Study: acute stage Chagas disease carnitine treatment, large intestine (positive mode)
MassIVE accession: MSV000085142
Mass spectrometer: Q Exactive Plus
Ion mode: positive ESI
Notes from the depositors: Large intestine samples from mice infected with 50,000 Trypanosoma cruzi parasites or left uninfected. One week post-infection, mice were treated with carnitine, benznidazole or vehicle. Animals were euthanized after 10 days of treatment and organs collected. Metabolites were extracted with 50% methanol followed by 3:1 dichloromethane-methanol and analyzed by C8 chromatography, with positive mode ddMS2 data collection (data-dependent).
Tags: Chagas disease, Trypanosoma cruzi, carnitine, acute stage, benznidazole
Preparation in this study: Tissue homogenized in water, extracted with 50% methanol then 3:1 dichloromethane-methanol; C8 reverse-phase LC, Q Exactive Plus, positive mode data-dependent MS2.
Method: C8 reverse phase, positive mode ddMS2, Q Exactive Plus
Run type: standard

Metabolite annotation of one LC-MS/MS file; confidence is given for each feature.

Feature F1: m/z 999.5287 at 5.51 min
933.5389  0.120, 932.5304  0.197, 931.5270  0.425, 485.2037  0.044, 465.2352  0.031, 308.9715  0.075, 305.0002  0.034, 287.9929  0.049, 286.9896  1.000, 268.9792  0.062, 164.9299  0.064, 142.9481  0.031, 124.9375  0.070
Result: No confident match or formula.

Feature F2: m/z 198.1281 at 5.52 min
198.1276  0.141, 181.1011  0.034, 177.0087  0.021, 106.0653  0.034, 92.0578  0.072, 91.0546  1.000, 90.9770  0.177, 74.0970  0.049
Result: The ion is C14H16N+. Confidence 1.00.
Peak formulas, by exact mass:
198.1276 precursor
91.0546 C7H7+

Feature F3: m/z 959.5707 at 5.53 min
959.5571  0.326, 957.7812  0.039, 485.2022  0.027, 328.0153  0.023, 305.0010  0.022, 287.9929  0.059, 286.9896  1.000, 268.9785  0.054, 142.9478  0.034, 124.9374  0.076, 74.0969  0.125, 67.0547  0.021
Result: Unassigned.

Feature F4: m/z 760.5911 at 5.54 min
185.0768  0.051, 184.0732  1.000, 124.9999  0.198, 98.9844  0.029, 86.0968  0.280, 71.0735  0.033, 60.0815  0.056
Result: Not annotated.

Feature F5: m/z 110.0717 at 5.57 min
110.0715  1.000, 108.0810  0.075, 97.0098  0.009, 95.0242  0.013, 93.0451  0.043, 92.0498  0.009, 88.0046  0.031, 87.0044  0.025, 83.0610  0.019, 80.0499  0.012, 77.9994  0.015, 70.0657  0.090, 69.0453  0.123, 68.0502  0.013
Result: The ion is C5H8N3+. Confidence 1.00.
Peak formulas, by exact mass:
110.0715 precursor
93.0451 C5H5N2+ (NH3 lost)
83.0610 C4H7N2+ (HCN lost)
70.0657 C4H8N+ (CN2 lost)
69.0453 C3H5N2+ (C2H3N lost)
68.0502 C4H6N+ (CH2N2 lost)

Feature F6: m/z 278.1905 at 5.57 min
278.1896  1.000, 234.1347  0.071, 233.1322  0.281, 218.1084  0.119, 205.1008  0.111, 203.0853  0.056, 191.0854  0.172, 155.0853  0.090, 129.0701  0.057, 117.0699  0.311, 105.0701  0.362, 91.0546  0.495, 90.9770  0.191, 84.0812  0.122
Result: The ion is C20H24N+. Confidence 1.00.
Peak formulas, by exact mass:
278.1896 precursor
233.1322 C18H17+ (C2H7N lost)
218.1084 C17H14+•
205.1008 C16H13+ (C4H11N lost)
191.0854 C15H11+ (C5H13N lost)
155.0853 C12H11+
129.0701 C10H9+
117.0699 C9H9+
105.0701 C8H9+
91.0546 C7H7+
84.0812 C5H10N+

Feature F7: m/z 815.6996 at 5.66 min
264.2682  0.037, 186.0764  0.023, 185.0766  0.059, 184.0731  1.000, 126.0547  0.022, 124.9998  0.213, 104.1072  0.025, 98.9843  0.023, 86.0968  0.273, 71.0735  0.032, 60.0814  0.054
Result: SM 42:1;O2, C47H95N2O6P, [M+H]+; sphingomyelin by its class-specific fragments.
Peak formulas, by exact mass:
184.0731 C5H15NO4P+
124.9998 C2H6O4P+
86.0968 C5H12N+
60.0814 C3H10N+

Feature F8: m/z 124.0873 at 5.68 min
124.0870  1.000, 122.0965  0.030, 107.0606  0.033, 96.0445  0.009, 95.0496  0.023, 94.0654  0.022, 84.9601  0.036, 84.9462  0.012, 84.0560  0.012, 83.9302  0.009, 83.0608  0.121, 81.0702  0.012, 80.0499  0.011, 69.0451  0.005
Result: The ion is C6H10N3+. Confidence 0.91.
Peak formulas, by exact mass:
124.0870 precursor
107.0606 C6H7N2+ (NH3 lost)
84.0560 C3H6N3+ (C3H4 lost)
83.0608 C4H7N2+ (C2H3N lost)
80.0499 C5H6N+ (CH4N2 lost)
69.0451 C3H5N2+ (C3H5N lost)

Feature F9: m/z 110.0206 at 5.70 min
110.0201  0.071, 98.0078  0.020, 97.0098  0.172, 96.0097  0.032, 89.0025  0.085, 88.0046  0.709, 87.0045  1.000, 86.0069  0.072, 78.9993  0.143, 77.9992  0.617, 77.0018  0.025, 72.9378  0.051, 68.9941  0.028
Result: Unknown.

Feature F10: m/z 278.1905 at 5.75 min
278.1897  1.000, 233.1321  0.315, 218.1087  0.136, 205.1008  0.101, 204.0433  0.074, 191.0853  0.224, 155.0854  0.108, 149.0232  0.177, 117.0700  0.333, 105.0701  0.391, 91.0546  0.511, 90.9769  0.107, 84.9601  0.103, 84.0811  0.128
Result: The ion is C20H24N+. Confidence 1.00.
Peak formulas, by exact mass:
278.1897 precursor
233.1321 C18H17+ (C2H7N lost)
218.1087 C17H14+•
205.1008 C16H13+ (C4H11N lost)
191.0853 C15H11+ (C5H13N lost)
155.0854 C12H11+
117.0700 C9H9+
105.0701 C8H9+
91.0546 C7H7+
84.0811 C5H10N+

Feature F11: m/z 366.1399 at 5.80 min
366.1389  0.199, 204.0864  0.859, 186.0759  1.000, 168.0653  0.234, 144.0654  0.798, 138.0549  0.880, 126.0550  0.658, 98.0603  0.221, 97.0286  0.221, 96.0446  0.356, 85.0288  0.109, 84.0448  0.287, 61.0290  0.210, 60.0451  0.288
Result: The ion is C14H24NO10+. Class: Organooxygen compounds. Confidence 1.00.
Peak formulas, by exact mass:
366.1389 precursor
204.0864 C8H14NO5+
186.0759 C8H12NO4+
168.0653 C8H10NO3+
144.0654 C6H10NO3+
138.0549 C7H8NO2+
126.0550 C6H8NO2+
98.0603 C5H8NO+
97.0286 C5H5O2+
96.0446 C5H6NO+
85.0288 C4H5O2+
84.0448 C4H6NO+
61.0290 C2H5O2+
60.0451 C2H6NO+

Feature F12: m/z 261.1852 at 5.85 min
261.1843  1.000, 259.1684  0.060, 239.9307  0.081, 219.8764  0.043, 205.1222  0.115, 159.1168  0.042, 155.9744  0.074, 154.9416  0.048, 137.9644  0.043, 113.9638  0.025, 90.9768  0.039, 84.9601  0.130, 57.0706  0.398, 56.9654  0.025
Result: The ion is C17H25O2+. Confidence 0.92.
Peak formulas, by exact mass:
261.1843 precursor
205.1222 C13H17O2+ (C4H8 lost)
159.1168 C12H15+
57.0706 C4H9+
